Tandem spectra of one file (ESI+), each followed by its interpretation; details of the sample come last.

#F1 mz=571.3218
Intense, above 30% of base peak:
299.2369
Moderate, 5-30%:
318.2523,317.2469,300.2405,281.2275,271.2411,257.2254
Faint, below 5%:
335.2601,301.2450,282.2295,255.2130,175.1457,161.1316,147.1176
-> No annotation. RT = 5.0 min

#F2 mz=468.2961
Intense, above 30% of base peak:
257.2264 [C19H29+],141.0182 [C6H5O4+]
Moderate, 5-30%:
258.2320,201.1658,199.0225 [C8H7O6+],175.1467,163.1498,161.1313 [C12H17+],159.0297,149.1311,147.1160 [C11H15+],135.1189,133.1003 [C10H13+],123.1166 [C9H15+],121.1009 [C9H13+],107.0873,95.0864 [C7H11+],93.0700 [C7H9+],85.0285 [C4H5O2+],83.0871
Faint, below 5%:
202.1652,150.1340
-> Ion C25H42NO7+, likely [M+NH4]+ of C25H38O7; structure open. Confidence 0.91. RT = 6.1 min.
Chance of each structure for C25H38O7 [M+NH4]+: CC12C=CCC1C1CCC3CC(OC4OC(C(=O)O)C(O)C(O)C4O)CCC3(C)C1CC2 0.25; none of these 0.75

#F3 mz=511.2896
Intense, above 30% of base peak:
299.2365 [C21H31O+],281.2263 [C21H29+],141.0178 [C6H5O4+]
Moderate, 5-30%:
317.2473 [C21H33O2+],300.2405,283.2387,282.2292,255.2113 [C19H27+],239.1776,213.1626 [C16H21+],211.1481 [C16H19+],199.1486 [C15H19+],185.1316 [C14H17+],173.1315 [C13H17+],161.1329 [C12H17+],159.1165 [C12H15+],159.0290 [C6H7O5+],157.1010 [C12H13+],149.1318 [C11H17+],147.1158 [C11H15+],145.1009 [C11H13+],133.1021
-> Ion C27H43O9+, likely [M+H]+ of C27H42O9; structure open. Likely class: Steroids and steroid derivatives. Confidence 0.94. RT = 4.6 min

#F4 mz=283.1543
Intense, above 30% of base peak:
223.1329 [C13H19O3+ loss of C2H4O2]
Moderate, 5-30%:
224.1356,167.0702 [C9H11O3+],153.0545 [C8H9O3+],135.0442 [C8H7O2+]
Faint, below 5%:
209.1163 [C12H17O3+ loss of C3H6O2]
-> Ion C15H23O5+, likely [M+H]+ of C15H22O5; structure open. Confidence 0.98. RT = 6.3 min

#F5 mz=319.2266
Intense, above 30% of base peak:
301.2154 [C20H29O2+ loss of H2O],273.2198,255.2108 [C19H27+ loss of CH2O2 + H2O],165.1270 [C11H17O+],147.1169 [C11H15+],121.1007 [C9H13+],109.1004 [C8H13+]
Moderate, 5-30%:
319.2251 [precursor],283.2047 [C20H27O+ loss of 2 H2O],203.1420 [C14H19O+],191.1432 [C13H19O+],173.1323 [C13H17+],159.1167 [C12H15+],149.1318 [C11H17+],145.1002 [C11H13+],139.1105,135.1166 [C10H15+],133.1009 [C10H13+],123.1159 [C9H15+],119.0860 [C9H11+],107.0853 [C8H11+],95.0851 [C7H11+]
-> The ion is C20H31O3+. Confidence 1.00. RT = 5.0 min

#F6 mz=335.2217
Intense, above 30% of base peak:
279.1597,85.0283 [C4H5O2+]
Moderate, 5-30%:
271.2036,253.1927,229.1954 [C17H25+],171.1184,161.1328 [C12H17+],159.1161 [C12H15+],157.1019,157.0490 [C7H9O4+],149.1322 [C11H17+],147.1159 [C11H15+],145.1025,144.1002,135.1165 [C10H15+],133.1030,131.0849 [C10H11+],121.1019 [C9H13+],107.0867,105.0711,95.0853 [C7H11+],93.0702 [C7H9+]
-> The ion is C20H31O4+. Confidence 1.00. RT = 4.5 min

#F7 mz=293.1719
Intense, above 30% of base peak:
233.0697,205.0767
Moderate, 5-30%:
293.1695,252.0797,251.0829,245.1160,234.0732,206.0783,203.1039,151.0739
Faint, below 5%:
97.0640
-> No annotation. RT = 5.5 min

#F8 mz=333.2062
Intense, above 30% of base peak:
203.1070 [C13H15O2+],165.0912 [C10H13O2+]
Moderate, 5-30%:
283.1668,273.1492,229.1229,217.1214 [C14H17O2+],205.1199,204.1109,191.1059 [C12H15O2+],189.0927,177.0885,172.0893,166.0951,149.0971,149.0614,137.0958 [C9H13O+],135.0802 [C9H11O+],109.0998,107.0848 [C8H11+]
Faint, below 5%:
301.1809,177.1329,163.1098
-> Ion C20H29O4+, likely [M+H]+ of C20H28O4; structure open. Confidence 0.91. RT = 6.1 min

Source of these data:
Species: Homo sapiens
Instrument: maXis
Treatment: before probiotic supplement
Method: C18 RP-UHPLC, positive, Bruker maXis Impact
Clinical group: pregnant
Material: urine
Study: Seed - Probiotic Supplement During Pregnancy
Keywords: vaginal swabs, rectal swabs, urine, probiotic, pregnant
